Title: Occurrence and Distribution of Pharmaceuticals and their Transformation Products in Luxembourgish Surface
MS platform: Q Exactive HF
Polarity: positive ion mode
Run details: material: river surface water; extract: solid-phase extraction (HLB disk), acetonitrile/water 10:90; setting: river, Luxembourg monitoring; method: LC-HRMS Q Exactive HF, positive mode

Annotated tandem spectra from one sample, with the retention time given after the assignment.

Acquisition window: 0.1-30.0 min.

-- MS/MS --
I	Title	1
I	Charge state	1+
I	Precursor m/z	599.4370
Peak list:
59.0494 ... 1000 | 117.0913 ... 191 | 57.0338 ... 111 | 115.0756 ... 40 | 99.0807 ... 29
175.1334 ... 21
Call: Fragment formulas: 117.0913 C6H13O2+, 115.0756 C6H11O2+, 59.0494 C3H7O+, 57.0338 C3H5O+. [M+H]+, C30H62O11, O(CC(C)OCC(C)OCC(C)OCC(C)OCC(C)O)C(C)COC(C)COC(C)COC(C)COC(C)CO, PPG (10) [level 2]. Class: Organic oxygen compounds / Organooxygen compounds. Retention time: 18.5 min.

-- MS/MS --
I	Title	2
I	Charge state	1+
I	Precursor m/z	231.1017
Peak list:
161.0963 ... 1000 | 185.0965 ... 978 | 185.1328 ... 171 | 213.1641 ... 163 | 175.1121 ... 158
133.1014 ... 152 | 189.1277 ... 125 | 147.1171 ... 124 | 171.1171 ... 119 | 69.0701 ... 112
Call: C14H15O3+; most likely C14H14O3 as [M+H]+. No structure assigned. Retention time: 17.3 min.

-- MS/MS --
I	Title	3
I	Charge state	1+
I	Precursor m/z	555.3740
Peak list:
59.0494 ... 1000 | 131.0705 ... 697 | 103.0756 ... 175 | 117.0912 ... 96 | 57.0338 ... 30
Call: Fragment formulas: 131.0705 C6H11O3+, 117.0912 C6H13O2+, 103.0756 C5H11O2+, 59.0494 C3H7O+. Ion formula C27H55O11+; adduct and structure open. Retention time: 17.9 min.

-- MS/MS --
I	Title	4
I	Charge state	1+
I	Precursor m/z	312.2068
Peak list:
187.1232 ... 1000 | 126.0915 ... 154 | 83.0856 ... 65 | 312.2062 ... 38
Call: Ion formula C19H26N3O+; adduct and structure open. Retention time: 18.2 min.

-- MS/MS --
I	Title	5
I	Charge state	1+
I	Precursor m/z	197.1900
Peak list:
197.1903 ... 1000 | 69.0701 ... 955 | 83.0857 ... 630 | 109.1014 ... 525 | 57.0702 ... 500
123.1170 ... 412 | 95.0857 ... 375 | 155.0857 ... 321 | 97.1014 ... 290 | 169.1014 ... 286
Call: Fragment formulas: 109.1014 C8H13+, 83.0857 C6H11+, 69.0701 C5H9+, 57.0702 C4H9+. Ion formula C13H25O+; adduct and structure open. Retention time: 18.3 min.

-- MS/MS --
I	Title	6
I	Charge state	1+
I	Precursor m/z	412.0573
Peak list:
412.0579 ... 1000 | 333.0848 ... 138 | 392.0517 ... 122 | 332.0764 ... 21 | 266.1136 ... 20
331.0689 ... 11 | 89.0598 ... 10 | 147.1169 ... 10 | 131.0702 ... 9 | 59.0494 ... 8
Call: C17H13F3N3O4S+; most likely C17H12F3N3O4S as [M+H]+. No structure assigned. Class: Azoles. Retention time: 16.8 min.
Ranked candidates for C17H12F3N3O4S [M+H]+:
0.44 Carboxylic acid celecoxib, NS(=O)(=O)c1ccc(-n2nc(C(F)(F)F)cc2-c2ccc(C(=O)O)cc2)cc1
0.56 not listed

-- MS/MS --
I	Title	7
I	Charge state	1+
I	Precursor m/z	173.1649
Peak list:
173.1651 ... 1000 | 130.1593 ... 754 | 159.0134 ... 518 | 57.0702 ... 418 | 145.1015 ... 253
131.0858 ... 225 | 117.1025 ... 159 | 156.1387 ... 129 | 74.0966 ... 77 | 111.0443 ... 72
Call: C9H21N2O+; most likely C9H20N2O as [M+H]+. No structure assigned. Class: Organic carbonic acids and derivatives. Retention time: 16.7 min.
Ranked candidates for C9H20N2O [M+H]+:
0.21 1,1-dibutylurea, CCCCN(CCCC)C(N)=O
0.79 not listed

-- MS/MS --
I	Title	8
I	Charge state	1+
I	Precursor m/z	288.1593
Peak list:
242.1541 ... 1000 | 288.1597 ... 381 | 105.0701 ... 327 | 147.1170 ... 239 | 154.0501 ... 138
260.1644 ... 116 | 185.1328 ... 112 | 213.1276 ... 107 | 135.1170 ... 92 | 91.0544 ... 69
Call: Ion formula C17H22NO3+; adduct and structure open. Retention time: 17.9 min.

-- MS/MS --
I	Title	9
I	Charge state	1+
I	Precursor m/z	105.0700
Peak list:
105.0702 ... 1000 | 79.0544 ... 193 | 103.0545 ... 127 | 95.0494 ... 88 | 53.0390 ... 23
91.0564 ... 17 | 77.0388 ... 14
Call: Ion formula C8H9+; adduct and structure open. Retention time: 17.2 min.

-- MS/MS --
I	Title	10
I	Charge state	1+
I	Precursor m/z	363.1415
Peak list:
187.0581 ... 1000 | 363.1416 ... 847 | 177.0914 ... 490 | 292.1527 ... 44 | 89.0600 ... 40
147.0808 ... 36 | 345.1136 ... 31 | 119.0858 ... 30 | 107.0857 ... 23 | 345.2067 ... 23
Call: Peaks explained: 187.0581 C6H12NaO5+, 177.0914 C11H13O2+. C17H24NaO7+; most likely C17H24O7 as [M+Na]+. No structure assigned. Retention time: 17.5 min.

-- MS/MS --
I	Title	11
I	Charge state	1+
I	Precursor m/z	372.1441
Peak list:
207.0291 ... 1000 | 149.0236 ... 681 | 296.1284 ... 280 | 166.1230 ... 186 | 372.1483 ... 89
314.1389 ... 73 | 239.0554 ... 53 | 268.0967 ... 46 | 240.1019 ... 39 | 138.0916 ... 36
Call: Ion formula C20H22NO6+; adduct and structure open. Class: Benzene and substituted derivatives. Retention time: 17.4 min.

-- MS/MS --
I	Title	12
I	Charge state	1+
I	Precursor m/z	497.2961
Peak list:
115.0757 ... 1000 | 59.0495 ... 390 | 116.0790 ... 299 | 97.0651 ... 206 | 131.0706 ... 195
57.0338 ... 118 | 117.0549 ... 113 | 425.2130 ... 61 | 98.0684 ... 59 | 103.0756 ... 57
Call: Ion formula C23H45O11+; adduct and structure open. Another ion of the same compound would help confirm this. Retention time: 17.0 min.

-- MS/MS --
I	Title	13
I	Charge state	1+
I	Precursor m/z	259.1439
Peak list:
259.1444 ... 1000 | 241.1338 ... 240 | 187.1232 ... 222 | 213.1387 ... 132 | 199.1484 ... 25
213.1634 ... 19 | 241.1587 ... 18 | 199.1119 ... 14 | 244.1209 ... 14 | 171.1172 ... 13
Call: C15H19N2O2+; most likely C15H18N2O2 as [M+H]+. No structure assigned. Retention time: 16.9 min.

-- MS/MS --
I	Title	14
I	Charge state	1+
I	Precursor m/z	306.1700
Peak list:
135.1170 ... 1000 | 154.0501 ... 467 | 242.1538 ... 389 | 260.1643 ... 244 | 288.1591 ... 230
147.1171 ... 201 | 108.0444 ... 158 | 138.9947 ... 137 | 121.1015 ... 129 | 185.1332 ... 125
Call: Fragment formulas: 260.1643 C16H22NO2+, 242.1538 C16H20NO+, 154.0501 C7H8NO3+, 135.1170 C10H15+. C17H24NO4+; most likely C17H23NO4 as [M+H]+. No structure assigned. Retention time: 17.9 min.

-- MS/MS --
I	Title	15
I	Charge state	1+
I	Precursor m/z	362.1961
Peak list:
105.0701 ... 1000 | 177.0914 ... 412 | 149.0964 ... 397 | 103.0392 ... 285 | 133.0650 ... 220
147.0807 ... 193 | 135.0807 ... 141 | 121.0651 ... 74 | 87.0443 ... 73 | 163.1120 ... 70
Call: Fragment formulas: 177.0914 C11H13O2+, 149.0964 C10H13O+, 105.0701 C8H9+, 103.0392 C4H7O3+. Ion formula C20H28NO5+; adduct and structure open. Retention time: 18.5 min.

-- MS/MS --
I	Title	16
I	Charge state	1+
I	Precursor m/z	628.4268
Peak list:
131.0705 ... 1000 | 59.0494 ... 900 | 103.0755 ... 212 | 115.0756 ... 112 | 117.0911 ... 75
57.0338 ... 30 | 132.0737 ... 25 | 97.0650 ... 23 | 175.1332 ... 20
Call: C30H62NO12+; most likely C30H58O12 as [M+NH4]+. No structure assigned. Retention time: 18.2 min.

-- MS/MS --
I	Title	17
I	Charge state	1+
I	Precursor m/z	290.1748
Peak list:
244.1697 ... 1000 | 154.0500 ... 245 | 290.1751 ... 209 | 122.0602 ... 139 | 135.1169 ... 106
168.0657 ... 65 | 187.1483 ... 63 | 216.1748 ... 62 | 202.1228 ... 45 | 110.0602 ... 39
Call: Assigned ions: 244.1697 C16H22NO+, 187.1483 C14H19+, 168.0657 C8H10NO3+, 154.0500 C7H8NO3+, 135.1169 C10H15+, 122.0602 C7H8NO+. Ion formula C17H24NO3+; adduct and structure open. Retention time: 18.2 min.

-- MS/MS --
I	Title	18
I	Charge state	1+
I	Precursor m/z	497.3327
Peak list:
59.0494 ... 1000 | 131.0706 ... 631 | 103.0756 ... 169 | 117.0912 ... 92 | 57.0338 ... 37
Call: Ion formula C24H49O10+; adduct and structure open. Retention time: 17.4 min.

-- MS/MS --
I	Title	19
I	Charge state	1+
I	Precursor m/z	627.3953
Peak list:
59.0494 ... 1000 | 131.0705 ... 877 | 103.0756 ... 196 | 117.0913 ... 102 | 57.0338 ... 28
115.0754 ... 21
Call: Ion formula C30H59O13+; adduct and structure open. Retention time: 18.1 min.

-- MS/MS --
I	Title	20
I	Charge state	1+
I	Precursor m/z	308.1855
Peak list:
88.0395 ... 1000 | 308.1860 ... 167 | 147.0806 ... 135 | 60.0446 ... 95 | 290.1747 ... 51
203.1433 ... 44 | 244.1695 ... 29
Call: C17H26NO4+; most likely C17H25NO4 as [M+H]+. No structure assigned. Retention time: 16.6 min.
Ranked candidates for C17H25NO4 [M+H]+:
0.18 C=C1CCCC2(C)CC3OC(=O)C(CNCC(=O)O)C3CC12 (in silico)
0.82 not listed

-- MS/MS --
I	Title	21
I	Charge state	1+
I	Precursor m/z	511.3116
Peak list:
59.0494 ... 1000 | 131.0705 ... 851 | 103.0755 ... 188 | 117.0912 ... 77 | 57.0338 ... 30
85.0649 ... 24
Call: Assigned ions: 131.0705 C6H11O3+, 117.0912 C6H13O2+, 103.0755 C5H11O2+, 59.0494 C3H7O+. Ion formula C24H47O11+; adduct and structure open. Retention time: 17.4 min.

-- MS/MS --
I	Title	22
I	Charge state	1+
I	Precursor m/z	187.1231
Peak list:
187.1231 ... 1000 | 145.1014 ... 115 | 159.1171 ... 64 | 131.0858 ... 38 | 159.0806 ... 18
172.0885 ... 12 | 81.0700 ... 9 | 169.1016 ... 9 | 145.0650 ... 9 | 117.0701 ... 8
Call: Ion formula C12H15N2+; adduct and structure open. Retention time: 16.9 min.

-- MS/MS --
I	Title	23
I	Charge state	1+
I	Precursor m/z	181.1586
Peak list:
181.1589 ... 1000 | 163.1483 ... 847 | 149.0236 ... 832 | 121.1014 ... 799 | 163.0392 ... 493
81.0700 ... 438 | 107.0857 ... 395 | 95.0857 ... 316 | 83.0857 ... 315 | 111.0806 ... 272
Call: Ion formula C12H21O+; adduct and structure open. Retention time: 17.9 min.

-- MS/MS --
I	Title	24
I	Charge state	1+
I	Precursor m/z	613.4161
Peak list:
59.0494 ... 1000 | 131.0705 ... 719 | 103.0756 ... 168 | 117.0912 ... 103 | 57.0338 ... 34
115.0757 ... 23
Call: Ion formula C30H61O12+; adduct and structure open. Another ion of the same compound would help confirm this. Retention time: 18.3 min.

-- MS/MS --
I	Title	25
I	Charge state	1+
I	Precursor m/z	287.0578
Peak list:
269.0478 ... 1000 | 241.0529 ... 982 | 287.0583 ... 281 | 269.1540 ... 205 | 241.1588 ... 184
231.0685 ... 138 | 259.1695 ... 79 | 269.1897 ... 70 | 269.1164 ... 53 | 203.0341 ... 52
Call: Ion formula C15H12ClN2O2+; adduct and structure open. Retention time: 16.6 min.

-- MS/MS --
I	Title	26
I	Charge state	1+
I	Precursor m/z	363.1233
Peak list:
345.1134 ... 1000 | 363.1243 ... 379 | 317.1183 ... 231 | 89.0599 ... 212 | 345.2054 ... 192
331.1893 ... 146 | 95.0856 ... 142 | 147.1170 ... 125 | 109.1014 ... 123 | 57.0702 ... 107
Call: Main product ions: 345.1134 C22H17O4+, 317.1183 C21H17O3+, 95.0856 C7H11+, 57.0702 C4H9+. Precursor ion composition C22H19O5+; no structure assigned. Retention time: 17.9 min.

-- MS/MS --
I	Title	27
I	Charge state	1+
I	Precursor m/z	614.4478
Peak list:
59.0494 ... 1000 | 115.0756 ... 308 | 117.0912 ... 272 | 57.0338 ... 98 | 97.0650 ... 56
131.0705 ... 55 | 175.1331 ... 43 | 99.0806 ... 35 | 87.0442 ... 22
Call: Main product ions: 115.0756 C6H11O2+, 59.0494 C3H7O+. C30H64NO11+; most likely C30H60O11 as [M+NH4]+. No structure assigned. Class: Organooxygen compounds. Retention time: 18.2 min.
Ranked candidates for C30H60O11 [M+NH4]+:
0.16 CC(O)COC(C)COC(C)COC(C)COC(C)COC(C)COC(C)COC(C)COC(C)COCC1CO1 (in silico)
0.06 CC(CO)OCC(C)OCC(C)OCC(C)OCC(C)OCC(C)OCC(C)OCC(C)OCC(C)OCC1CO1 (in silico)
0.78 not listed
